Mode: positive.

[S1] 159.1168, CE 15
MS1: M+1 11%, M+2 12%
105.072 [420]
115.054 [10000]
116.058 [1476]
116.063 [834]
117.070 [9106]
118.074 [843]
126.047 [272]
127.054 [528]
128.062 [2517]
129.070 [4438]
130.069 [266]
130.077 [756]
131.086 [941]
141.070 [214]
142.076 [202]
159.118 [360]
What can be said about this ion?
Ion formula C12H15+; adduct and structure open. Elutes at 3.4 min.
Fragment ions: m/z 159.118 precursor | m/z 131.086 C10H11+ (C2H4 lost) | m/z 129.070 C10H9+ (C2H6 lost) | m/z 117.070 C9H9+ (C3H6 lost) | m/z 115.054 C9H7+ (C3H8 lost)

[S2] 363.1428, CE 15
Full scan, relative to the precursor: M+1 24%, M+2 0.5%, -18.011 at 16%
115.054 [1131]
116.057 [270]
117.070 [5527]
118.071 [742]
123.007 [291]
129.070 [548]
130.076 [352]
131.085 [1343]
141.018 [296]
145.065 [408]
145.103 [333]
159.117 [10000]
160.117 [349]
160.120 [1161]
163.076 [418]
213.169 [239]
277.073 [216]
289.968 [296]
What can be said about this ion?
Ion formula C19H23O7+; adduct and structure open. Elutes at 3.5 min.
Fragment ions: m/z 163.076 C10H11O2+ | m/z 159.117 C12H15+ | m/z 145.065 C10H9O+ | m/z 131.085 C10H11+ | m/z 129.070 C10H9+ | m/z 117.070 C9H9+ | m/z 115.054 C9H7+

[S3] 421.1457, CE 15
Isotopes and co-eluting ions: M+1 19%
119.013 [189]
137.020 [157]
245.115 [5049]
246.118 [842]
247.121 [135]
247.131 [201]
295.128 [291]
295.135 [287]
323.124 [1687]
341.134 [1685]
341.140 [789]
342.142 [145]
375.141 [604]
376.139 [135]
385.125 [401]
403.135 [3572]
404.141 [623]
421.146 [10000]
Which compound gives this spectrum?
Likely formula C19H26O9 ([M+Na]+, ion C19H26NaO9+). Elutes at 3.6 min.
Fragment ions: m/z 421.146 precursor | m/z 403.135 C19H24NaO8+ (H2O lost) | m/z 375.141 C18H24NaO7+ (CH2O2 lost) | m/z 341.134 C18H22NaO5+ (CH4O4 lost) | m/z 245.115 C13H18NaO3+

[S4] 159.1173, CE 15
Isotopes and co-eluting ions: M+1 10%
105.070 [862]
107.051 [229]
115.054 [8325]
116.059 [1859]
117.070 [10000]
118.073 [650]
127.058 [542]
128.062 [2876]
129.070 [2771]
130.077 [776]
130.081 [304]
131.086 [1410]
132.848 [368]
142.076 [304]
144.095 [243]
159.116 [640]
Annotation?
Ion formula C12H15+; adduct and structure open. Elutes at 3.7 min.
Fragment ions: m/z 159.116 precursor | m/z 131.086 C10H11+ (C2H4 lost) | m/z 129.070 C10H9+ (C2H6 lost) | m/z 117.070 C9H9+ (C3H6 lost) | m/z 115.054 C9H7+ (C3H8 lost) | m/z 105.070 C8H9+ (C4H6 lost)

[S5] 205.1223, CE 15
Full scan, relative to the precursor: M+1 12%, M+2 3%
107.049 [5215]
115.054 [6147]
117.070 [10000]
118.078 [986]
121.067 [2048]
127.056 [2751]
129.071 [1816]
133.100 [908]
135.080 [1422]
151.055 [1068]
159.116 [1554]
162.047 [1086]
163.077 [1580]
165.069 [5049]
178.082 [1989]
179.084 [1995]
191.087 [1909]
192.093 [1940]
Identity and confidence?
Ion formula C13H17O2+; adduct and structure open. Elutes at 3.7 min.
Fragment ions: m/z 163.077 C10H11O2+ (C3H6 lost) | m/z 159.116 C12H15+ (CH2O2 lost) | m/z 135.080 C9H11O+ (C4H6O lost) | m/z 133.100 C10H13+ (C3H4O2 lost) | m/z 129.071 C10H9+ (C3H8O2 lost) | m/z 117.070 C9H9+ (C4H8O2 lost) | m/z 115.054 C9H7+ (C4H10O2 lost) | m/z 107.049 C7H7O+ (C6H10O lost)

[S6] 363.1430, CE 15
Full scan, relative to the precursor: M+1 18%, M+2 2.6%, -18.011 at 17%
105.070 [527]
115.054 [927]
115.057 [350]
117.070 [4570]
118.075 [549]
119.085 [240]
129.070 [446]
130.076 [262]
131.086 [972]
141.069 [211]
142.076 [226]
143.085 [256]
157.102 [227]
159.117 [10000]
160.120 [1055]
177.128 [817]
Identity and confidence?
Ion formula C19H23O7+; adduct and structure open. Elutes at 4.0 min.
Fragment ions: m/z 177.128 C12H17O+ | m/z 159.117 C12H15+ | m/z 131.086 C10H11+ | m/z 129.070 C10H9+ | m/z 117.070 C9H9+ | m/z 115.054 C9H7+ | m/z 105.070 C8H9+

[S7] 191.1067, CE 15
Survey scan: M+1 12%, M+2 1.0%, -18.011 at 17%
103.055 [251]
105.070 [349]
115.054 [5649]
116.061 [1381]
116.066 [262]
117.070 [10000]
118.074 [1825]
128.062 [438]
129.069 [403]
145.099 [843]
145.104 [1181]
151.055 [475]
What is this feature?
Ion formula C12H15O2+; adduct and structure open. Elutes at 4.1 min.
Fragment ions: m/z 129.069 C10H9+ (C2H6O2 lost) | m/z 117.070 C9H9+ (C3H6O2 lost) | m/z 115.054 C9H7+ (C3H8O2 lost)

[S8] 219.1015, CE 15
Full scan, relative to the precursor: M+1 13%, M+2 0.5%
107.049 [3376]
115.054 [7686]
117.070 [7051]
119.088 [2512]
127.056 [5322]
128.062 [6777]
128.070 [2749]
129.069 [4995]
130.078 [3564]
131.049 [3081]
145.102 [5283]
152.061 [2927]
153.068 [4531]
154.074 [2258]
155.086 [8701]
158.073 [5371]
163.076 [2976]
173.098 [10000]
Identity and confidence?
Ion formula C13H15O3+; adduct and structure open. Elutes at 4.1 min.
Fragment ions: m/z 173.098 C12H13O+ (CH2O2 lost) | m/z 163.076 C10H11O2+ (C3H4O lost) | m/z 155.086 C12H11+ (CH2O2 + H2O lost) | m/z 145.102 C11H13+ (C2H2O3 lost) | m/z 131.049 C9H7O+ (C4H8O2 lost) | m/z 129.069 C10H9+ (C3H6O3 lost) | m/z 117.070 C9H9+ | m/z 115.054 C9H7+ | m/z 107.049 C7H7O+

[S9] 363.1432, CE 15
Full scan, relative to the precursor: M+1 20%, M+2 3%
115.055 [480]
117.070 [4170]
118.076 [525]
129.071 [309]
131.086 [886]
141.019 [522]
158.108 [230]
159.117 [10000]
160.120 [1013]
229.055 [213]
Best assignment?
Ion formula C19H23O7+; adduct and structure open. Elutes at 4.3 min.
Fragment ions: m/z 159.117 C12H15+ | m/z 141.019 C6H5O4+ | m/z 131.086 C10H11+ | m/z 117.070 C9H9+ | m/z 115.055 C9H7+

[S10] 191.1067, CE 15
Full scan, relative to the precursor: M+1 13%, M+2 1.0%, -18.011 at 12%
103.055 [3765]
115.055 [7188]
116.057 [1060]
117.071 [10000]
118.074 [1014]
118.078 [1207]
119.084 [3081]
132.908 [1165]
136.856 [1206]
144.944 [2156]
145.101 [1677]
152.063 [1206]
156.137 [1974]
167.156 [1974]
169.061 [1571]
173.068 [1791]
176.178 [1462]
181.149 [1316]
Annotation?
Ion formula C12H15O2+; adduct and structure open. Elutes at 4.7 min.
Fragment ions: m/z 145.101 C11H13+ (CH2O2 lost) | m/z 119.084 C9H11+ (C3H4O2 lost) | m/z 117.071 C9H9+ (C3H6O2 lost) | m/z 115.055 C9H7+ (C3H8O2 lost) | m/z 103.055 C8H7+ (C4H8O2 lost)

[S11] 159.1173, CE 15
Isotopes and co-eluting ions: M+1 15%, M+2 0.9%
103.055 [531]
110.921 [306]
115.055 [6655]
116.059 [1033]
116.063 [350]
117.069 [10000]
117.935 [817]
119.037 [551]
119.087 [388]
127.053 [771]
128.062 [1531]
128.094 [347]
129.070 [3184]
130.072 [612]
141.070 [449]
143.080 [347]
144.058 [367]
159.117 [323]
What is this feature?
Ion formula C12H15+; adduct and structure open. Elutes at 5.0 min.
Fragment ions: m/z 159.117 precursor | m/z 129.070 C10H9+ (C2H6 lost) | m/z 117.069 C9H9+ (C3H6 lost) | m/z 115.055 C9H7+ (C3H8 lost) | m/z 103.055 C8H7+ (C4H8 lost)

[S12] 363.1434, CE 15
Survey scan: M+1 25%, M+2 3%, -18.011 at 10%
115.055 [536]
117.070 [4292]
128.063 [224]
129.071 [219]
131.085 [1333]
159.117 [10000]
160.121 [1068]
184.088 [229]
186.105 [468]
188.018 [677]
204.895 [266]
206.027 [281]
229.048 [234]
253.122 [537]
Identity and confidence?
Ion formula C19H23O7+; adduct and structure open. Elutes at 5.4 min.
Fragment ions: m/z 253.122 C17H17O2+ | m/z 159.117 C12H15+ | m/z 131.085 C10H11+ | m/z 117.070 C9H9+ | m/z 115.055 C9H7+

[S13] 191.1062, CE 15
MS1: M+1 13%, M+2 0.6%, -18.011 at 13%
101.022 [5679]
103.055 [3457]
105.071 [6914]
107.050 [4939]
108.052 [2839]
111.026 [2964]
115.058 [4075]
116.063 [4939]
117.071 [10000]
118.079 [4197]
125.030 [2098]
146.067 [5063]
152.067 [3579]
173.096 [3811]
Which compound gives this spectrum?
Ion formula C12H15O2+; adduct and structure open. Elutes at 5.4 min.
Structure candidates for C12H14O2 [M+H]+, most likely first: Ligustilide, CCCC=C1OC(=O)C2=C1CCC=C2: 38% | Precocene I, COc1ccc2c(c1)OC(C)(C)C=C2: 16% | 2-hydroxy-6-phenylhex-4-en-3-one, CC(O)C(=O)C=CCc1ccccc1: 4% | none of these: 42%
Fragment ions: m/z 173.096 C12H13O+ (H2O lost) | m/z 117.071 C9H9+ (C3H6O2 lost) | m/z 107.050 C7H7O+ (C5H8O lost) | m/z 105.071 C8H9+ (C4H6O2 lost) | m/z 103.055 C8H7+ (C4H8O2 lost)

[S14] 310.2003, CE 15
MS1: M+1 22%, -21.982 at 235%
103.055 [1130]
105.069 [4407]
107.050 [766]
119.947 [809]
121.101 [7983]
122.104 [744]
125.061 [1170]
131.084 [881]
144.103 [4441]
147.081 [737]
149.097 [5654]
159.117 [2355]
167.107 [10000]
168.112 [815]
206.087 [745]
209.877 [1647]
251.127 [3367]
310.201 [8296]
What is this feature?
Ion formula C17H28NO4+; adduct and structure open. Elutes at 6.1 min.
Fragment ions: m/z 310.201 precursor | m/z 251.127 C14H19O4+ (C3H9N lost) | m/z 167.107 C10H15O2+ | m/z 159.117 C12H15+ | m/z 149.097 C10H13O+ | m/z 147.081 C10H11O+ | m/z 144.103 C7H14NO2+ | m/z 131.084 C10H11+ | m/z 125.061 C7H9O2+ | m/z 121.101 C9H13+ | m/z 107.050 C7H7O+ | m/z 105.069 C8H9+ | m/z 103.055 C8H7+

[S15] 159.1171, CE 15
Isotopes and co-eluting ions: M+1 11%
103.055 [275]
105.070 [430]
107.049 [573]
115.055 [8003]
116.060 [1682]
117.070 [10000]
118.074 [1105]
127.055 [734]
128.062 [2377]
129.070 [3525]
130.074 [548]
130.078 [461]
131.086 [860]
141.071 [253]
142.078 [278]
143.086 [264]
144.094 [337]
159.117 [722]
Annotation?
Ion formula C12H15+; adduct and structure open. Possibly formed in the source. Elutes at 6.1 min.
Fragment ions: m/z 159.117 precursor | m/z 131.086 C10H11+ (C2H4 lost) | m/z 129.070 C10H9+ (C2H6 lost) | m/z 117.070 C9H9+ (C3H6 lost) | m/z 115.055 C9H7+ (C3H8 lost) | m/z 105.070 C8H9+ (C4H6 lost)

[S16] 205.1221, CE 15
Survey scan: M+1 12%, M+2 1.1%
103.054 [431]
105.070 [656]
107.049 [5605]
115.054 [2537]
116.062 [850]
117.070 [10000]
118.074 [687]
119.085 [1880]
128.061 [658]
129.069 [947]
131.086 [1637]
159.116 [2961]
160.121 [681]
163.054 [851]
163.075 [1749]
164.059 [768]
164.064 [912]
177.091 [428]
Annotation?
Ion formula C13H17O2+; adduct and structure open. Class: Phenylpropanoic acids. Elutes at 6.1 min.
Fragment ions: m/z 177.091 C11H13O2+ (C2H4 lost) | m/z 163.075 C10H11O2+ (C3H6 lost) | m/z 159.116 C12H15+ (CH2O2 lost) | m/z 131.086 C10H11+ (C3H6O2 lost) | m/z 129.069 C10H9+ (C3H8O2 lost) | m/z 119.085 C9H11+ (C4H6O2 lost) | m/z 117.070 C9H9+ (C4H8O2 lost) | m/z 115.054 C9H7+ (C4H10O2 lost) | m/z 107.049 C7H7O+ (C6H10O lost) | m/z 105.070 C8H9+ | m/z 103.054 C8H7+

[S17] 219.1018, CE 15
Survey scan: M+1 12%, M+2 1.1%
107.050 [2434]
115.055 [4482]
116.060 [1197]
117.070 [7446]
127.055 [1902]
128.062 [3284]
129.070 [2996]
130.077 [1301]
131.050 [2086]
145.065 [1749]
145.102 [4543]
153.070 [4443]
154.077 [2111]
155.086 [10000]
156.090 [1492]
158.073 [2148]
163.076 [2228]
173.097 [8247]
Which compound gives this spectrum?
Ion formula C13H15O3+; adduct and structure open. Elutes at 6.3 min.
Fragment ions: m/z 173.097 C12H13O+ (CH2O2 lost) | m/z 163.076 C10H11O2+ (C3H4O lost) | m/z 155.086 C12H11+ (CH2O2 + H2O lost) | m/z 153.070 C12H9+ (CH6O3 lost) | m/z 145.102 C11H13+ (C2H2O3 lost) | m/z 145.065 C10H9O+ (C3H6O2 lost) | m/z 131.050 C9H7O+ (C4H8O2 lost) | m/z 129.070 C10H9+ (C3H6O3 lost) | m/z 127.055 C10H7+ (C3H8O3 lost) | m/z 117.070 C9H9+ | m/z 115.055 C9H7+ | m/z 107.050 C7H7O+

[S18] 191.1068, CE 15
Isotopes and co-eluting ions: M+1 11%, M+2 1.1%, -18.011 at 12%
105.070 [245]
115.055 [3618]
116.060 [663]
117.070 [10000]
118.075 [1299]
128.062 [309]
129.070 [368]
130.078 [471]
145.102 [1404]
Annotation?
Ion formula C12H15O2+; adduct and structure open. Elutes at 6.3 min.
Fragment ions: m/z 145.102 C11H13+ (CH2O2 lost) | m/z 117.070 C9H9+ (C3H6O2 lost) | m/z 115.055 C9H7+ (C3H8O2 lost)

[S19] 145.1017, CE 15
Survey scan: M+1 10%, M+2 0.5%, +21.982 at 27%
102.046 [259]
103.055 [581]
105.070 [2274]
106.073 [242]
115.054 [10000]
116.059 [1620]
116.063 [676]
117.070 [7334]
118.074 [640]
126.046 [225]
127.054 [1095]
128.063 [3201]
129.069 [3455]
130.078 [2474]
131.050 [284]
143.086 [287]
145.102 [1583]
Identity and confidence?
Ion formula C11H13+; adduct and structure open. May be an in-source fragment of S17. Elutes at 6.3 min.
Fragment ions: m/z 145.102 precursor | m/z 129.069 C10H9+ (CH4 lost) | m/z 117.070 C9H9+ (C2H4 lost) | m/z 115.054 C9H7+ (C2H6 lost) | m/z 105.070 C8H9+ (C3H4 lost) | m/z 103.055 C8H7+ (C3H6 lost)

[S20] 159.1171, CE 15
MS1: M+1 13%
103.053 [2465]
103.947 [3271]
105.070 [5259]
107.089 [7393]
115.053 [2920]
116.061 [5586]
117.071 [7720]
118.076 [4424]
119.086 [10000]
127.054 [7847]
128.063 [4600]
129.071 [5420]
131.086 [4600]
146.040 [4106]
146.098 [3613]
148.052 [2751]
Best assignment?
Ion formula C12H15+; adduct and structure open. Elutes at 6.7 min.
Fragment ions: m/z 131.086 C10H11+ (C2H4 lost) | m/z 129.071 C10H9+ (C2H6 lost) | m/z 119.086 C9H11+ (C3H4 lost) | m/z 117.071 C9H9+ (C3H6 lost) | m/z 115.053 C9H7+ (C3H8 lost) | m/z 105.070 C8H9+ (C4H6 lost) | m/z 103.053 C8H7+ (C4H8 lost)

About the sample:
MS platform: Waters SYNAPT G2-S
